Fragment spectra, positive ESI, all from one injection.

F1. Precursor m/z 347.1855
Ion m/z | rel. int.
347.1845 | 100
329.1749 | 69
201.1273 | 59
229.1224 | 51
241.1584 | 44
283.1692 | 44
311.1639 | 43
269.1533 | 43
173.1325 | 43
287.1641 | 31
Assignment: Assigned ions: 329.1749 C20H25O4+, 311.1639 C20H23O3+, 283.1692 C19H23O2+, 241.1584 C17H21O+, 229.1224 C15H17O2+, 201.1273 C14H17O+. Ion formula C20H27O5+; adduct and structure open. (p = 1.00). Elutes at 404 s.

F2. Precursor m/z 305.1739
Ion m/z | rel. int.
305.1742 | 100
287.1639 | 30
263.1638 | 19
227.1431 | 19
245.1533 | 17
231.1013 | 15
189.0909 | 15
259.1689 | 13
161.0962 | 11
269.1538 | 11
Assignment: Peaks explained: 287.1639 C18H23O3+, 263.1638 C16H23O3+, 245.1533 C16H21O2+, 227.1431 C16H19O+. Ion formula C18H25O4+; adduct and structure open. (p = 1.00). Elutes at 408 s.

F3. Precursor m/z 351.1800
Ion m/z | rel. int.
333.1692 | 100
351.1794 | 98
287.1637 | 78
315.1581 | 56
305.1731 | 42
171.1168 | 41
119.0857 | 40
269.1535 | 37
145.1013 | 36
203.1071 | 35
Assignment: C19H27O6+; most likely C19H26O6 as [M+H]+. No structure assigned. (p = 0.90). Elutes at 413 s.

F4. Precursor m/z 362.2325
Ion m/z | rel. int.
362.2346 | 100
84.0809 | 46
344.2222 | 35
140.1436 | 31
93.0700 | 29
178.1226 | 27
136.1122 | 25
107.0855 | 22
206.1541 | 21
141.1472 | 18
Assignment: Peaks explained: 344.2222 C21H30NO3+, 140.1436 C9H18N+, 84.0809 C5H10N+. C21H32NO4+; most likely C21H31NO4 as [M+H]+. No structure assigned. (p = 0.84). Elutes at 414 s.

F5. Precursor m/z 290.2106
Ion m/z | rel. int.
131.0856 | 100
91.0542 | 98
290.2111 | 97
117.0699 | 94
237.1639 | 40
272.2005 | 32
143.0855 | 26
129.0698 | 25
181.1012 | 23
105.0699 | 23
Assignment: Assigned ions: 131.0856 C10H11+, 91.0542 C7H7+. Ion formula C18H28NO2+; adduct and structure open. (p = 0.99). Elutes at 415 s.

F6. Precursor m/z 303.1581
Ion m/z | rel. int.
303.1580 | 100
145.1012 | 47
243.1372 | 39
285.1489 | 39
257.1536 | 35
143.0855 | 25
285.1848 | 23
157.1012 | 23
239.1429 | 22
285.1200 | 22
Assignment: Main product ions: 285.1489 C18H21O3+, 257.1536 C17H21O2+, 243.1372 C16H19O2+, 143.0855 C11H11+. Ion formula C18H23O4+; adduct and structure open. (p = 1.00). Elutes at 416 s.

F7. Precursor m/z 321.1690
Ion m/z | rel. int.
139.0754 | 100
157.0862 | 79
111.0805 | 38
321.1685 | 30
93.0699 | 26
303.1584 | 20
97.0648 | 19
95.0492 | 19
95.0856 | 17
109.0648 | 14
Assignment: Ion formula C18H25O5+; adduct and structure open. (p = 1.00). Elutes at 416 s.

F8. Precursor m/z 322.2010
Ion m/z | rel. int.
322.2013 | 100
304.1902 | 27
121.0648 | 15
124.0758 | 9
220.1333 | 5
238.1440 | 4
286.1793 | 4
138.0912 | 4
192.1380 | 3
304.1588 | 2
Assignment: Ion formula C18H28NO4+; adduct and structure open. (p = 1.00). Elutes at 419 s.

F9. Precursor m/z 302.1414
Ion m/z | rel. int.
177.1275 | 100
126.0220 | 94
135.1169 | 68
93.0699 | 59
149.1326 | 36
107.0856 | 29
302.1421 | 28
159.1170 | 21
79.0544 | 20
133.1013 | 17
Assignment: Main product ions: 177.1275 C12H17O+, 135.1169 C10H15+, 126.0220 C2H8NO3S+. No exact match. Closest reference: FA 18:3 amide of taurine ([M+H]+ 386.2360), shifted by -84.0939 (-C6H12). That gives C14H23NO4S ([M+H]+). Treat the relationship as a lead only. Elutes at 419 s.

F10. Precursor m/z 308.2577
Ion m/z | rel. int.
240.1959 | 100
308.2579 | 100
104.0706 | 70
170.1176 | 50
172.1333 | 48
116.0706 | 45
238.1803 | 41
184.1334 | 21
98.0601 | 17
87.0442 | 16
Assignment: Ion formula C19H34NO2+; adduct and structure open. (p = 1.00). Elutes at 419 s.

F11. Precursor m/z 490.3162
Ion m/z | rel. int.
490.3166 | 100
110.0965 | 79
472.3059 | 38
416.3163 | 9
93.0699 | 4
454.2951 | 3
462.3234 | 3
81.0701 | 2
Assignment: Ion formula C28H44NO6+; adduct and structure open. (p = 1.00). Elutes at 421 s.

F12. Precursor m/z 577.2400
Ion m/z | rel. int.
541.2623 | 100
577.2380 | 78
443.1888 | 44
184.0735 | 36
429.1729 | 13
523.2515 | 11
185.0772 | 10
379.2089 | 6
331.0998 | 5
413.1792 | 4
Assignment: No annotation. Elutes at 422 s.

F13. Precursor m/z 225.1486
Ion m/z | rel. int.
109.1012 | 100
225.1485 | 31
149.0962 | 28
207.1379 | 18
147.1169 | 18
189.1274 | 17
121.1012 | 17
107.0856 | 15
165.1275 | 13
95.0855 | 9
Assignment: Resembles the [M+H]+ spectrum of 7-methylidene-10-oxo-4-propan-2-ylundec-5-enoic acid (C=C(C=CC(CCC(=O)O)C(C)C)CCC(C)=O, m/z 253.1798); the precursor differs by -C2H4. Ion C13H21O3+, neutral C13H20O3. Treat the relationship as a lead only. Elutes at 423 s.

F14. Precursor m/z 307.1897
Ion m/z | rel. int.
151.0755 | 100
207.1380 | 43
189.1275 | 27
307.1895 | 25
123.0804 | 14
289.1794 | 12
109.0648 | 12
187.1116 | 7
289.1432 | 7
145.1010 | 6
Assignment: Fragment formulas: 207.1380 C13H19O2+, 189.1275 C13H17O+, 151.0755 C9H11O2+. Ion formula C18H27O4+; adduct and structure open. (p = 1.00). Elutes at 424 s.

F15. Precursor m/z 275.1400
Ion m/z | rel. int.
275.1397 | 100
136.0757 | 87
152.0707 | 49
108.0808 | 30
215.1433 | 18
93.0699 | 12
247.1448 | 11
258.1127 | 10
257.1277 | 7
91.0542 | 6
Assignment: Peaks explained: 152.0707 C8H10NO2+, 136.0757 C8H10NO+. C15H19N2O3+; most likely C15H18N2O3 as [M+H]+. No structure assigned. (p = 0.96). Elutes at 424 s.

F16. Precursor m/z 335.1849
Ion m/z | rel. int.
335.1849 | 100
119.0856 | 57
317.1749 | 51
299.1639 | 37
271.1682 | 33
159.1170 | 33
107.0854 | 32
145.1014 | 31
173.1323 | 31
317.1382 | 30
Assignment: Ion formula C19H27O5+; adduct and structure open. (p = 1.00). Elutes at 426 s.

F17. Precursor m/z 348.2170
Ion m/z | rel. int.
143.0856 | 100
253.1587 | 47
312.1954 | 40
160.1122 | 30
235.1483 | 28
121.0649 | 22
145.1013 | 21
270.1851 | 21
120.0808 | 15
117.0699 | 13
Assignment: Ion formula C20H30NO4+; adduct and structure open. (p = 1.00). Elutes at 428 s.

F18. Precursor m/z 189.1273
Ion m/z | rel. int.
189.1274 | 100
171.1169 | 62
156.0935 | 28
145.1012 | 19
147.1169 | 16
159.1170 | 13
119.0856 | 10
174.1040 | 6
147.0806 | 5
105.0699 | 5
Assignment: Assigned ions: 171.1169 C13H15+, 159.1170 C12H15+, 147.1169 C11H15+, 119.0856 C9H11+. Ion formula C13H17O+; adduct and structure open. (p = 1.00). Elutes at 429 s.

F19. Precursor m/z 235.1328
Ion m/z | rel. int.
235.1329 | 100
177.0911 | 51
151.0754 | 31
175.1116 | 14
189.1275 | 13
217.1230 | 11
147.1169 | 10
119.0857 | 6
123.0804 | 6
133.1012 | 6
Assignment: C14H19O3+; most likely C14H18O3 as [M+H]+. No structure assigned. (p = 0.76). Elutes at 429 s.

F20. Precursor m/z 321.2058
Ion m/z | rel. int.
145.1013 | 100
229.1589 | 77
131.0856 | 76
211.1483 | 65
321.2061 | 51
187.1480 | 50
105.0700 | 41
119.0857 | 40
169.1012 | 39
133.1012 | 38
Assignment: Assigned ions: 229.1589 C16H21O+, 211.1483 C16H19+, 131.0856 C10H11+. Ion formula C19H29O4+; adduct and structure open. (p = 1.00). Elutes at 430 s.

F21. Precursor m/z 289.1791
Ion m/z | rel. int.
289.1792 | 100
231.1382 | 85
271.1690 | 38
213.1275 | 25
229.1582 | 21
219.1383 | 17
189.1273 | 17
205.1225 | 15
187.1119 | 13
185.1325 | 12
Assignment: Fragment formulas: 271.1690 C18H23O2+, 231.1382 C15H19O2+, 229.1582 C16H21O+, 219.1383 C14H19O2+, 213.1275 C15H17O+, 189.1273 C13H17O+. Ion formula C18H25O3+; adduct and structure open. (p = 1.00). Elutes at 431 s.

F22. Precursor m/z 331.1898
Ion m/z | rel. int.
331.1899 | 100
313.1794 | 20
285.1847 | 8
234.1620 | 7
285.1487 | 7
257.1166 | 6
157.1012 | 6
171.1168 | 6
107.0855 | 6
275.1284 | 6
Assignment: Ion formula C20H27O4+; adduct and structure open. (p = 0.99). Elutes at 431 s.

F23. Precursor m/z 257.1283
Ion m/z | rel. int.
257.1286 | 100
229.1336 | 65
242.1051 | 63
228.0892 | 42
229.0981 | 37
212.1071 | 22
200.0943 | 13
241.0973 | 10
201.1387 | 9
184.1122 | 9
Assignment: Main product ions: 229.1336 C14H17N2O+, 229.0981 C13H13N2O2+, 212.1071 C14H14NO+. Ion formula C15H17N2O2+; adduct and structure open. (p = 1.00). Elutes at 435 s.

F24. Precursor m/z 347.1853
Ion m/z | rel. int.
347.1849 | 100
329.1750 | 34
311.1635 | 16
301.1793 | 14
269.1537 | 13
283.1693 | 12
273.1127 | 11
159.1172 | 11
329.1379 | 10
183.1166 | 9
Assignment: Fragments: 329.1750 C20H25O4+, 311.1635 C20H23O3+, 301.1793 C19H25O3+, 269.1537 C18H21O2+. Ion formula C20H27O5+; adduct and structure open. (p = 1.00). Elutes at 438 s.

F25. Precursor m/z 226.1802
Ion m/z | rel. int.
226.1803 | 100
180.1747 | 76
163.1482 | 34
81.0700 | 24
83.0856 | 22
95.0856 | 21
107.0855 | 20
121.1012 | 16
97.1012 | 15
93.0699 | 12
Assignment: Assigned ions: 180.1747 C12H22N+, 163.1482 C12H19+, 107.0855 C8H11+, 95.0856 C7H11+, 83.0856 C6H11+, 81.0700 C6H9+. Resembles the [M+H-H2O]+ spectrum of Brassylic acid (O=C(O)CCCCCCCCCCCC(=O)O, m/z 227.1642); the precursor differs by +HN -O. That gives C13H24NO2+. Most simply O replaced by NH (such as acid to amide), position undetermined. The scaffold is a hypothesis. Elutes at 439 s.

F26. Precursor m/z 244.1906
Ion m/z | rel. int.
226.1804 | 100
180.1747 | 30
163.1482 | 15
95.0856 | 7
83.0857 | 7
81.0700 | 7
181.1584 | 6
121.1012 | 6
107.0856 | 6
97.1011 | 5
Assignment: Peaks explained: 226.1804 C13H24NO2+, 180.1747 C12H22N+, 163.1482 C12H19+. C13H26NO3+; most likely C13H25NO3 as [M+H]+. No structure assigned. Class: Fatty Acyls. (p = 0.99). Elutes at 440 s.
Chance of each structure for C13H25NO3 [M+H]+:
- 13-amino-13-oxotridecanoic acid, NC(=O)CCCCCCCCCCCC(=O)O (in silico): 21%
- not listed: 79%

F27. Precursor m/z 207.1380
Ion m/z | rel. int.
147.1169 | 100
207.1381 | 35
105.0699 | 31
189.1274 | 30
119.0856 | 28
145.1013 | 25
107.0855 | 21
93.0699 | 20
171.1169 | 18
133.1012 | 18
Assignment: Ion formula C13H19O2+; adduct and structure open. (p = 1.00). Elutes at 440 s.

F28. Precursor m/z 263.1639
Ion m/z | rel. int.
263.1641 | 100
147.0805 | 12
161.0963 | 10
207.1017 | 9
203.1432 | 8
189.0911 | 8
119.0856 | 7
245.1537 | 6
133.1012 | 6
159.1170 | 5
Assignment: Fragments: 161.0963 C11H13O+, 147.0805 C10H11O+. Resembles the [M+H-H2O]+ spectrum of artemisinin (CC1CCC2C(C)C(=O)OC3OC4(C)CCC1C32OO4, m/z 265.1434); the precursor differs by +CH2 -O. Ion formula C16H23O3+. The link is tentative. Elutes at 450 s.

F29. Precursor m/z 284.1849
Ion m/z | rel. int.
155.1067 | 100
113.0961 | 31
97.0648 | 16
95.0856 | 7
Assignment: Main product ions: 155.1067 C9H15O2+, 113.0961 C7H13O+, 97.0648 C6H9O+, 95.0856 C7H11+. C15H26NO4+; most likely C15H22O4 as [M+NH4]+. No structure assigned. (p = 0.98). Elutes at 452 s.

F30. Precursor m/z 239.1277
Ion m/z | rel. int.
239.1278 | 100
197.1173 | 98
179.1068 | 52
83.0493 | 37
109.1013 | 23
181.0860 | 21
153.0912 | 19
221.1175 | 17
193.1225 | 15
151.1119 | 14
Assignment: Fragments: 197.1173 C11H17O3+, 179.1068 C11H15O2+, 83.0493 C5H7O+. C13H19O4+; most likely C13H18O4 as [M+H]+. No structure assigned. (p = 0.97). Elutes at 454 s.

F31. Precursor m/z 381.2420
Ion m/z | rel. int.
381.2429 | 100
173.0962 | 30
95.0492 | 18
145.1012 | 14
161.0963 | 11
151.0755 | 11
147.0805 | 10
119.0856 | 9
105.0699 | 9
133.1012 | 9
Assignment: Ion formula C25H33O3+; adduct and structure open. (p = 0.96). Elutes at 454 s.

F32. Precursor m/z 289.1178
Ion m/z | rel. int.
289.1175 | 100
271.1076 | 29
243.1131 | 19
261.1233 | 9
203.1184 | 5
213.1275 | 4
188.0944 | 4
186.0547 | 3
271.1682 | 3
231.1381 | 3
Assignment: Assigned ions: 271.1076 C15H15N2O3+, 261.1233 C14H17N2O3+, 243.1131 C14H15N2O2+, 203.1184 C12H15N2O+, 186.0547 C11H8NO2+. C15H17N2O4+; most likely C15H16N2O4 as [M+H]+. No structure assigned. (p = 0.97). Elutes at 455 s.

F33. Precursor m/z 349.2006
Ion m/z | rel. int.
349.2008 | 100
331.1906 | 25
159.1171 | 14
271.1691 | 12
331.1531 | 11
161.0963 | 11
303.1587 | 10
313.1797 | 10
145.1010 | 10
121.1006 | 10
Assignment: Ion formula C20H29O5+; adduct and structure open. (p = 0.99). Elutes at 456 s.

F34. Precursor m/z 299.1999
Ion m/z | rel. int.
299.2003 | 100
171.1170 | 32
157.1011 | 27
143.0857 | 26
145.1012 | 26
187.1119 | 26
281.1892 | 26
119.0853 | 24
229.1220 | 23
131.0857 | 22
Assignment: Ion formula C20H27O2+; adduct and structure open. (p = 1.00). Elutes at 457 s.

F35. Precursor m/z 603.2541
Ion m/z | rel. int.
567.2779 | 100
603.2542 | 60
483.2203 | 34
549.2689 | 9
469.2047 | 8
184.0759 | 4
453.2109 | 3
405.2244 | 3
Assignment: Unassigned. Elutes at 457 s.

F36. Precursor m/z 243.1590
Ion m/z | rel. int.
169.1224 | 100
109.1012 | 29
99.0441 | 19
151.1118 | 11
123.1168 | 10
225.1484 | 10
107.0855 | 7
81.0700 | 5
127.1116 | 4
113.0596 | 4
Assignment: C13H23O4+; most likely C13H22O4 as [M+H]+. No structure assigned. (p = 0.89). Elutes at 458 s.

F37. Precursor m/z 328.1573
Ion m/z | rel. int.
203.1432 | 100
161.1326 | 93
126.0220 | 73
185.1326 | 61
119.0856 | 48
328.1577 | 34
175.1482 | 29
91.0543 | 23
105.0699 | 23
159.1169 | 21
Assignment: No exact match. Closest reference: FA 20:4 amide of taurine ([M+H]+ 412.2516), shifted by -84.0939 (-C6H12). Ion C16H26NO4S+, neutral C16H25NO4S. The link is tentative. Elutes at 462 s.

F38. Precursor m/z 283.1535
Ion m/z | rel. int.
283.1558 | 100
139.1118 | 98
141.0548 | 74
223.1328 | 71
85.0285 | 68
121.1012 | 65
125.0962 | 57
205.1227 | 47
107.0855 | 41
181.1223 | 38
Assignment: No confident match or formula. Elutes at 464 s.

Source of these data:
Source given for the study: environmental samples
Acquired on: Q Exactive
Sample: latitude and longitude as deposited: 34.85 N, 121.57 W; material: seawater dissolved organic matter; extract: PPL solid-phase extraction, methanol elution; method: C18 reverse phase, positive ESI, Q Exactive
Project: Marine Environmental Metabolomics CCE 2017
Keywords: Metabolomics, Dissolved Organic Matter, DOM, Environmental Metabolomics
